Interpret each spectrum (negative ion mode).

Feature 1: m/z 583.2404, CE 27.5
59.0139 Th, 251 (C2H3O2-); 71.0139 Th, 196 (C3H3O2-); 85.0296 Th, 99 (C4H5O2-); 101.0246 Th, 135 (C4H5O3-); 137.0246 Th, 202 (C7H5O3-); 181.0512 Th, 95 (C9H9O4-); 195.0665 Th, 157 (C10H11O4-); 406.1635 Th, 121 (C21H26O8-•); 421.1872 Th, 499 (C22H29O8- loss of C6H10O5); 583.2404 Th, 999 (C28H39O13- (precursor))
-> The ion is C28H39O13-. Class: Lignan glycosides.

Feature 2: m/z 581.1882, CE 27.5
149.0246 Th, 269 (C8H5O3-); 150.0325 Th, 362 (C8H6O3-•); 164.0480 Th, 217 (C9H8O3-•); 165.0560 Th, 229 (C9H9O3-); 175.0038 Th, 347; 190.0274 Th, 951 (C10H6O4-•); 205.0508 Th, 945 (C11H9O4-); 223.0615 Th, 223 (C11H11O5-); 367.1036 Th, 588 (C17H19O9-); 533.1671 Th, 999 (C26H29O12- loss of CH4O2)
-> Ion C27H33O14-, likely [M-H]- of C27H34O14; structure open.

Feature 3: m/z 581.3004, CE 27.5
71.0139 Th, 49 (C3H3O2-); 78.9860 Th, 42 (CH3O2S-); 79.9574 Th, 70; 80.9652 Th, 500 (HO3S-); 94.9810 Th, 133 (CH3O3S-); 148.9915 Th, 49 (C4H5O4S-); 152.9866 Th, 55 (C3H5O5S-); 164.9865 Th, 91 (C4H5O5S-); 225.0075 Th, 141 (C6H9O7S-); 581.3004 Th, 999 (C27H49O11S- (precursor))
-> Ion C27H49O11S-, likely [M-H]- of C27H50O11S; structure open. Class: Glycerolipids.

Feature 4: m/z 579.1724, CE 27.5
149.0246 Th, 178 (C8H5O3-); 166.0274 Th, 386 (C8H6O4-•); 178.0274 Th, 584 (C9H6O4-•); 181.0509 Th, 478 (C9H9O4-); 190.0275 Th, 172 (C10H6O4-•); 193.0508 Th, 999 (C10H9O4-); 223.0613 Th, 272 (C11H11O5-); 265.0720 Th, 334 (C13H13O6-); 325.0932 Th, 181 (C15H17O8-); 417.1558 Th, 604 (C22H25O8- loss of C5H6O6)
-> Ion C27H31O14-, likely [M-H]- of C27H32O14; structure open.

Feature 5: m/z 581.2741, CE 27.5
59.0140 Th, 273 (C2H3O2-); 61.9883 Th, 281; 96.9603 Th, 427; 119.0504 Th, 131 (C8H7O-); 173.0457 Th, 193 (C7H9O5-); 253.0927 Th, 195 (C9H17O8-); 291.1965 Th, 218 (C18H27O3-); 309.2074 Th, 999 (C18H29O4-); 545.2974 Th, 854 (C27H45O11- loss of HCl); 581.2747 Th, 224 (C27H46ClO11- (precursor))
-> The ion is C27H46ClO11-.

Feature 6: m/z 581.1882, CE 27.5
145.0297 Th, 440 (C9H5O2-); 149.0245 Th, 515 (C8H5O3-); 162.0324 Th, 573 (C9H6O3-•); 164.0480 Th, 435 (C9H8O3-•); 190.0273 Th, 991 (C10H6O4-•); 205.0506 Th, 999 (C11H9O4-); 223.0614 Th, 844 (C11H11O5-); 265.0720 Th, 905 (C13H13O6-); 325.0929 Th, 500 (C15H17O8-); 563.1768 Th, 577 (C27H31O13- loss of H2O)
-> Ion C27H33O14-, likely [M-H]- of C27H34O14; structure open.

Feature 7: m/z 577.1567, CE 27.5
59.0139 Th, 190 (C2H3O2-); 71.0139 Th, 126 (C3H3O2-); 87.0088 Th, 114 (C3H3O3-); 101.0245 Th, 94 (C4H5O3-); 134.0376 Th, 829 (C8H6O2-•); 193.0507 Th, 999 (C10H9O4-); 243.0300 Th, 115 (C13H7O5-); 273.0770 Th, 163 (C15H13O5-); 279.0876 Th, 145 (C14H15O6-); 577.1539 Th, 257 (C27H29O14- (precursor))
-> Ion C27H29O14-, likely [M-H]- of C27H30O14; structure open.

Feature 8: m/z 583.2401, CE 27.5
93.0347 Th, 121 (C6H5O-); 137.0246 Th, 334 (C7H5O3-); 138.0326 Th, 60; 139.0404 Th, 60 (C7H7O3-); 181.0508 Th, 89 (C9H9O4-); 195.0663 Th, 181 (C10H11O4-); 391.1400 Th, 117 (C20H23O8- loss of C8H16O5); 406.1631 Th, 137 (C21H26O8-•); 421.1870 Th, 999 (C22H29O8- loss of C6H10O5); 422.1907 Th, 92
-> Ion C28H39O13-, likely [M-H]- of C28H40O13; structure open. Class: Lignan glycosides.

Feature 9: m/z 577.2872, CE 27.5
59.0139 Th, 999 (C2H3O2-); 71.0139 Th, 445 (C3H3O2-); 73.0296 Th, 104 (C3H5O2-); 85.0297 Th, 133 (C4H5O2-); 89.0246 Th, 343 (C3H5O3-); 101.0246 Th, 243 (C4H5O3-); 113.0247 Th, 274 (C5H5O3-); 119.0352 Th, 128 (C4H7O4-); 517.2659 Th, 265 (C25H41O11- loss of C2H4O2); 535.2767 Th, 181 (C25H43O12- loss of C2H2O)
-> The ion is C27H45O13-. Class: Prenol lipids.

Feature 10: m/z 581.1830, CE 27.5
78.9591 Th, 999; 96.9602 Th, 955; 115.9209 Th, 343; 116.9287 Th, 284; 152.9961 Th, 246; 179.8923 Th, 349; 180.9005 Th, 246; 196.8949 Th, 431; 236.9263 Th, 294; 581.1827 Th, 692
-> Unknown.

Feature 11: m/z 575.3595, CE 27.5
69.0347 Th, 107 (C4H5O-); 151.1134 Th, 64 (C10H15O-); 161.0972 Th, 122 (C11H13O-); 179.1080 Th, 418 (C11H15O2-); 197.1185 Th, 999 (C11H17O3-); 241.1083 Th, 147 (C12H17O5-); 277.2176 Th, 706 (C18H29O2-); 297.1344 Th, 120 (C15H21O6-); 315.1450 Th, 262 (C15H23O7-); 575.3594 Th, 865 (C33H51O8- (precursor))
-> Ion C33H51O8-, likely [M-H]- of C33H52O8; structure open. Class: Glycerolipids.

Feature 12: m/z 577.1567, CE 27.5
59.0139 Th, 555 (C2H3O2-); 71.0139 Th, 143 (C3H3O2-); 85.0296 Th, 88 (C4H5O2-); 89.0245 Th, 100 (C3H5O3-); 175.0040 Th, 95; 293.0459 Th, 999 (C17H9O5-); 311.0565 Th, 121 (C17H11O6-); 323.0560 Th, 99 (C18H11O6-); 413.0880 Th, 476 (C21H17O9- loss of C6H12O5); 577.1564 Th, 991 (C27H29O14- (precursor))
-> Vitexin-2''-O-rhamnoside, CC1OC(OC2C(c3c(O)cc(O)c4c(=O)cc(-c5ccc(O)cc5)oc34)OC(CO)C(O)C2O)C(O)C(O)C1O or a close isomer (C27H30O14, [M-H]-).
Possible structures for C27H30O14 [M-H]- (probability): Vitexin-2''-O-rhamnoside, CC1OC(OC2C(c3c(O)cc(O)c4c(=O)cc(-c5ccc(O)cc5)oc34)OC(CO)C(O)C2O)C(O)C(O)C1O (49%) | CC1OC(Oc2ccccc2-c2cc(=O)c3c(O)cc(O)c(C4OC(CO)C(O)C(O)C4O)c3o2)C(O)C(O)C1O (3%) | something else (48%)

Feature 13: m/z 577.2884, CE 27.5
59.0139 Th, 999 (C2H3O2-); 71.0139 Th, 429 (C3H3O2-); 85.0296 Th, 140 (C4H5O2-); 89.0246 Th, 317 (C3H5O3-); 101.0246 Th, 241 (C4H5O3-); 113.0247 Th, 276 (C5H5O3-); 119.0352 Th, 112 (C4H7O4-); 191.0563 Th, 149 (C7H11O6-); 517.2658 Th, 305 (C25H41O11- loss of C2H4O2); 535.2760 Th, 194 (C25H43O12- loss of C2H2O)
-> The ion is C27H45O13-. Class: Prenol lipids.

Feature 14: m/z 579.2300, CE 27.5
59.0139 Th, 999 (C2H3O2-); 61.9884 Th, 223; 71.0139 Th, 641 (C3H3O2-); 73.0296 Th, 205 (C3H5O2-); 85.0296 Th, 200 (C4H5O2-); 89.0246 Th, 440 (C3H5O3-); 101.0246 Th, 367 (C4H5O3-); 113.0246 Th, 361 (C5H5O3-); 119.0352 Th, 205 (C4H7O4-); 519.3186 Th, 142
-> The ion is C25H39O15-.

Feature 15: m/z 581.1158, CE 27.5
59.0139 Th, 71 (C2H3O2-); 60.9931 Th, 159 (CHO3-); 61.9884 Th, 89; 71.0139 Th, 63 (C3H3O2-); 85.0295 Th, 98 (C4H5O2-); 88.9882 Th, 999 (C2HO4-); 152.0117 Th, 61; 163.0402 Th, 58 (C9H7O3-); 173.0457 Th, 66 (C7H9O5-); 191.0561 Th, 95 (C7H11O6-)
-> Tentative composition C25H25O16-.

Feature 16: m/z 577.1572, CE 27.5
59.0139 Th, 709 (C2H3O2-); 71.0139 Th, 248 (C3H3O2-); 89.0246 Th, 192 (C3H5O3-); 101.0246 Th, 155 (C4H5O3-); 113.0247 Th, 160 (C5H5O3-); 293.0459 Th, 399 (C17H9O5-); 353.0662 Th, 231; 413.0876 Th, 215 (C21H17O9- loss of C6H12O5); 517.2658 Th, 161; 577.1563 Th, 999 (C27H29O14- (precursor))
-> Vitexin-2''-O-rhamnoside, CC1OC(OC2C(c3c(O)cc(O)c4c(=O)cc(-c5ccc(O)cc5)oc34)OC(CO)C(O)C2O)C(O)C(O)C1O or a close isomer (C27H30O14, [M-H]-).
Possible structures for C27H30O14 [M-H]- (probability): Vitexin-2''-O-rhamnoside, CC1OC(OC2C(c3c(O)cc(O)c4c(=O)cc(-c5ccc(O)cc5)oc34)OC(CO)C(O)C2O)C(O)C(O)C1O (46%) | isovitexin 2''-O-rhamnoside, CC1OC(OC2C(c3c(O)cc4oc(-c5ccc(O)cc5)cc(=O)c4c3O)OC(CO)C(O)C2O)C(O)C(O)C1O (10%) | CC1OC(c2c(O)cc3oc(-c4ccc(O)cc4)cc(=O)c3c2O)C(OC2OC(CO)C(O)C(O)C2O)C(O)C1O (5%) | something else (39%)

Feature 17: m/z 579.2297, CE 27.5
59.0139 Th, 999 (C2H3O2-); 71.0139 Th, 544 (C3H3O2-); 85.0296 Th, 217 (C4H5O2-); 89.0246 Th, 520 (C3H5O3-); 96.9602 Th, 311; 101.0245 Th, 315 (C4H5O3-); 113.0245 Th, 267 (C5H5O3-); 119.0353 Th, 153 (C4H7O4-); 475.2188 Th, 296 (C22H35O11- loss of C3H4O4); 493.2295 Th, 210 (C22H37O12- loss of C3H2O3)
-> Ion C25H39O15-, likely [M-H]- of C25H40O15; structure open.

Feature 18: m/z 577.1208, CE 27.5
59.0139 Th, 188 (C2H3O2-); 71.0139 Th, 107 (C3H3O2-); 89.0246 Th, 100 (C3H5O3-); 268.0378 Th, 248 (C15H8O5-•); 269.0457 Th, 999 (C15H9O5-); 271.0252 Th, 153; 299.0199 Th, 347; 314.0434 Th, 279 (C16H10O7-•); 329.0668 Th, 804 (C17H13O7-); 533.1304 Th, 850 (C25H25O13- loss of CO2)
-> Ion C26H25O15-, likely [M-H]- of C26H26O15; structure open. Class: Flavonoids.

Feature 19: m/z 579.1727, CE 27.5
151.0039 Th, 199; 166.0273 Th, 428 (C8H6O4-•); 178.0273 Th, 579 (C9H6O4-•); 181.0508 Th, 540 (C9H9O4-); 190.0273 Th, 187 (C10H6O4-•); 193.0507 Th, 999 (C10H9O4-); 223.0613 Th, 248 (C11H11O5-); 265.0718 Th, 367 (C13H13O6-); 325.0932 Th, 199 (C15H17O8-); 417.1557 Th, 695 (C22H25O8- loss of C5H6O6)
-> Ion C27H31O14-, likely [M-H]- of C27H32O14; structure open.

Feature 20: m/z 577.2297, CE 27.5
59.0138 Th, 317 (C2H3O2-); 71.0139 Th, 162 (C3H3O2-); 87.0088 Th, 185 (C3H3O3-); 93.0347 Th, 185 (C6H5O-); 166.0273 Th, 191 (C8H6O4-•); 173.0458 Th, 406 (C7H9O5-); 181.0507 Th, 201 (C9H9O4-); 191.0563 Th, 331 (C7H11O6-); 341.2328 Th, 175; 373.1658 Th, 999 (C21H25O6-)
-> Tentative composition C29H37O12-.

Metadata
Study organism: Phyllostachys edulis
Acquired on: Q Exactive
Dataset: Reference metabolome of Phyllostachys edulis, several tissues, redundant spectra removed
